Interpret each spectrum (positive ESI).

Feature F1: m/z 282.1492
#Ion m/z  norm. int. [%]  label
205.1014  11  C16H13+ loss of C2H7NO2
218.0729  11  C16H10O+•
219.0807  11  C16H11O+ loss of C2H9NO
221.0965  8  C16H13O+ loss of C2H7NO
233.0966  13  C17H13O+ loss of CH7NO
234.1042  88  C17H14O+•
235.0757  49
236.0834  15  C16H12O2+•
250.0990  100  C17H14O2+•
265.1225  81  C18H17O2+ loss of NH3
Call: Ion formula C18H20NO2+; adduct and structure open. Likely class: Aporphines. (p = 1.00). It comes off at 5.9 min.

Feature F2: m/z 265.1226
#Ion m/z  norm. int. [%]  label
191.0855  25  C15H11+ loss of C3H6O2
203.0858  20  C16H11+ loss of C2H6O2
207.0806  19  C15H11O+ loss of C3H6O
219.0809  40  C16H11O+ loss of C2H6O
221.0963  22  C16H13O+ loss of C2H4O
233.0969  17  C17H13O+ loss of CH4O
234.1045  87  C17H14O+•
235.0758  100  C16H11O2+ loss of C2H6
250.0995  61  C17H14O2+•
265.1236  19  C18H17O2+ (precursor)
Call: Ion formula C18H17O2+; adduct and structure open. (p = 1.00) Co-elutes with F1, which gives this ion as a fragment: possibly formed in the source. It comes off at 6.0 min.

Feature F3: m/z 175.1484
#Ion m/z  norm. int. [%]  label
53.9390  20
55.0542  25  C4H7+
69.0697  16  C5H9+
81.0697  57  C6H9+ loss of C7H10
91.0542  39  C7H7+ loss of C6H12
95.0853  38  C7H11+ loss of C6H8
105.0699  65  C8H9+ loss of C5H10
107.0852  15  C8H11+ loss of C5H8
119.0855  86  C9H11+ loss of C4H8
133.1013  100  C10H13+ loss of C3H6
Call: Ion formula C13H19+; adduct and structure open. (p = 1.00). It comes off at 6.0 min.

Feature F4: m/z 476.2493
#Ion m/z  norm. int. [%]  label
85.0281  12  C4H5O2+
95.0852  8  C7H11+
97.0281  5  C5H5O2+
99.0801  4  C6H11O+
119.0853  42  C9H11+
127.0388  6  C6H7O3+
133.1010  77  C10H13+
135.1166  12  C10H15+
175.1483  100  C13H19+
193.1585  9  C13H21O+
Call: Likely formula C22H34O10 ([M+NH4]+, ion C22H38NO10+). Likely class: Prenol lipids. (p = 0.98). It comes off at 6.0 min.

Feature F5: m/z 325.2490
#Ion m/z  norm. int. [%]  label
67.0539  9  C5H7+
69.0695  4  C5H9+
81.0695  2
95.0855  3
109.1009  19  C8H13+
119.0848  2
136.1117  3
137.0962  4  C9H13O+
154.1226  100  C9H16NO+
171.1494  18  C9H19N2O+
Call: Likely formula C18H32N2O3 ([M+H]+, ion C18H33N2O3+). (p = 0.86). It comes off at 6.1 min.

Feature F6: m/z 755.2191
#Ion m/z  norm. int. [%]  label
147.0438  12  C9H7O2+
175.0390  43  C10H7O3+
207.0652  100  C11H11O4+
313.0713  12  C17H13O6+
337.0709  14  C19H13O6+
379.0781  7
381.0977  10  C21H17O7+
391.0818  9  C22H15O7+
405.0976  9  C23H17O7+
441.1177  6  C23H21O9+
Call: Likely formula C37H38O17 ([M+H]+, ion C37H39O17+). Likely class: Flavonoids. (p = 0.95). It comes off at 6.2 min.

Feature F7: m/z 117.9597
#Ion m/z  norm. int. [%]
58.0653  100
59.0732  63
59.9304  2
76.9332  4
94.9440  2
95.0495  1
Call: Unassigned. It comes off at 6.2 min.

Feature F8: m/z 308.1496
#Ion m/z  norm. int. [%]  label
69.0336  1
70.0653  3
98.0605  41  C5H8NO+
116.0711  100  C5H10NO2+
121.1023  1
151.0763  27
179.0429  1
193.0872  11
Call: Likely formula C16H21NO5 ([M+H]+, ion C16H22NO5+). (p = 1.00). It comes off at 6.3 min.
Chance of each structure for C16H21NO5 [M+H]+: COc1ccc(CCC(=O)N2CCC(C(=O)O)C2)cc1OC (47%); something else (53%)

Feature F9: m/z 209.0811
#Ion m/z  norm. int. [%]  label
91.0541  14  C7H7+
117.9594  12
120.0569  12  C8H8O+•
135.0437  6  C8H7O2+ loss of C3H6O2
147.0443  7  C9H7O2+ loss of C2H6O2
148.0519  100  C9H8O2+•
167.0703  16  C9H11O3+ loss of C2H2O
176.0473  30  C10H8O3+•
194.0576  14  C10H10O4+•
209.0809  14  C11H13O4+ (precursor)
Call: Ion formula C11H13O4+; adduct and structure open. Likely class: Indanes. (p = 1.00). It comes off at 6.4 min.

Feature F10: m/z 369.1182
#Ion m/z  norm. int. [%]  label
69.0334  15  C4H5O+
85.0284  1
91.0541  4  C7H7+
97.0287  1
119.0492  23  C8H7O+
127.0388  3
147.0441  35  C9H7O2+
175.0392  86  C10H7O3+
179.0706  1
207.0654  100  C11H11O4+
Call: Ion formula C17H21O9+; adduct and structure open. (p = 1.00). It comes off at 6.4 min.

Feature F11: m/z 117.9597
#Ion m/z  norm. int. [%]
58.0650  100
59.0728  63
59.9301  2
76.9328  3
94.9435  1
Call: Not annotated. It comes off at 6.6 min.

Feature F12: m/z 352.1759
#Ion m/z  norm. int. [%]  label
114.0549  37  C5H8NO2+
123.0439  13  C7H7O2+
141.0549  7  C7H9O3+
142.0864  24  C7H12NO2+
151.0392  22  C8H7O3+
151.0755  100  C9H11O2+
193.0859  8  C11H13O3+
195.0655  7  C10H11O4+
211.0608  8  C10H11O5+
239.0555  7  C11H11O6+
Call: Likely formula C18H25NO6 ([M+H]+, ion C18H26NO6+). (p = 0.94). It comes off at 6.6 min.

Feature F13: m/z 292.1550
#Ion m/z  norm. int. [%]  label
69.0697  5  C5H9+
76.0098  3
86.0962  31  C5H12N+
91.0540  12  C7H7+
112.0755  7  C6H10NO+
113.0050  3
119.0490  45  C8H7O+
147.0441  55  C9H7O2+
175.0391  100  C10H7O3+
207.0655  55  C11H11O4+ loss of C5H11N
Call: Ion formula C16H22NO4+; adduct and structure open. Likely class: Cinnamic acids and derivatives. (p = 1.00). It comes off at 6.6 min.

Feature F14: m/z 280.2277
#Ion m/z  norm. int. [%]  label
60.0442  18  C2H6NO+
95.0851  15  C7H11+
105.0696  24  C8H9+
109.1010  26  C8H13+
119.0853  37  C9H11+
121.1009  14  C9H13+
133.1011  14  C10H13+
147.1167  100  C11H15+
161.1324  13  C12H17+
203.1794  48  C15H23+ loss of C2H7NO2
Call: Likely formula C17H29NO2 ([M+H]+, ion C17H30NO2+). (p = 0.79). It comes off at 6.6 min.

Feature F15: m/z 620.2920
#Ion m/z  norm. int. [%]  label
81.0332  15  C5H5O+
85.0281  32  C4H5O2+
97.0283  19  C5H5O2+
99.0438  12  C5H7O2+
109.0282  58  C6H5O2+
119.0854  44  C9H11+
127.0388  65  C6H7O3+
133.1011  84  C10H13+
135.1168  12  C10H15+
175.1483  100  C13H19+
Call: Likely formula C28H42O14 ([M+NH4]+, ion C28H46NO14+). (p = 0.99). It comes off at 6.6 min.

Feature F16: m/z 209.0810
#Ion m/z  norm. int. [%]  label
91.0542  9  C7H7+
120.0571  14  C8H8O+•
123.0441  3
135.0442  5  C8H7O2+ loss of C3H6O2
147.0443  6  C9H7O2+ loss of C2H6O2
148.0520  100  C9H8O2+•
167.0706  18  C9H11O3+ loss of C2H2O
176.0472  33  C10H8O3+•
194.0578  19  C10H10O4+•
209.0813  17  C11H13O4+ (precursor)
Call: Ion formula C11H13O4+; adduct and structure open. Likely class: Indanes. (p = 1.00). It comes off at 6.8 min.

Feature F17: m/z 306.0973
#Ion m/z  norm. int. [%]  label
98.0598  23  C5H8NO+
105.0332  6  C7H5O+
133.0283  100  C8H5O2+
137.0596  12  C8H9O2+
151.0388  3
161.0231  59  C9H5O3+
165.0546  8  C9H9O3+
167.0702  10  C9H11O3+
193.0494  52  C10H9O4+
209.0809  4  C11H13O4+ loss of C4H3NO2
Call: Likely formula C15H15NO6 ([M+H]+, ion C15H16NO6+). (p = 0.76). It comes off at 6.8 min.

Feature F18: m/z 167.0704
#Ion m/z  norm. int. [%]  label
77.0384  7  C6H5+ loss of C3H6O3
78.0461  100  C6H6+•
79.0540  10  C6H7+ loss of C3H4O3
95.0489  15  C6H7O+ loss of C3H4O2
106.0411  17  C7H6O+•
122.0361  12  C7H6O2+•
123.0439  69  C7H7O2+ loss of C2H4O
124.0517  13  C7H8O2+•
151.0389  8  C8H7O3+ loss of CH4
167.0704  19  C9H11O3+ (precursor)
Call: Ion formula C9H11O3+; adduct and structure open. May be an in-source fragment. (p = 1.00) Co-elutes with F16, which gives this ion as a fragment: possibly formed in the source. It comes off at 6.8 min.

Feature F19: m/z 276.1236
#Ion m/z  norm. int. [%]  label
70.0650  5  C4H8N+
98.0599  100  C5H8NO+
137.0597  12  C8H9O2+
162.0313  2
175.0389  5  C10H7O3+
180.8881  6
190.0264  15  C10H6O4+•
205.0498  30  C11H9O4+ loss of C4H9N
208.8838  6
226.8942  2
Call: Likely formula C15H17NO4 ([M+H]+, ion C15H18NO4+). (p = 0.94). It comes off at 6.9 min.
Chance of each structure for C15H17NO4 [M+H]+: COc1cc2c(cc1C=CC(=O)N1CCCC1)OCO2 (19%); COc1cc(C=CC(=O)N2CCCC2)cc2c1OCO2 (5%); something else (76%)

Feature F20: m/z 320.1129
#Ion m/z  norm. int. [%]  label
91.0542  14  C7H7+
119.0492  55  C8H7O+
129.0332  1
147.0441  70  C9H7O2+
157.0395  2
175.0392  100  C10H7O3+
176.0432  3
179.0701  4
207.0655  54  C11H11O4+
208.0687  3
Call: Ion formula C16H18NO6+; adduct and structure open. (p = 1.00). It comes off at 6.9 min.

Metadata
Organism or sample type: Piper
Instrument: Orbitrap ID-X
Preparation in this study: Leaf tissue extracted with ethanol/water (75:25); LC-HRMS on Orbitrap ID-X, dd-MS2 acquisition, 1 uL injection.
Extract: ethanol/water 75:25
Material: leaf
Method: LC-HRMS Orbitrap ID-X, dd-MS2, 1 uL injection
Study: Piper Plants LC-HRMS Screening
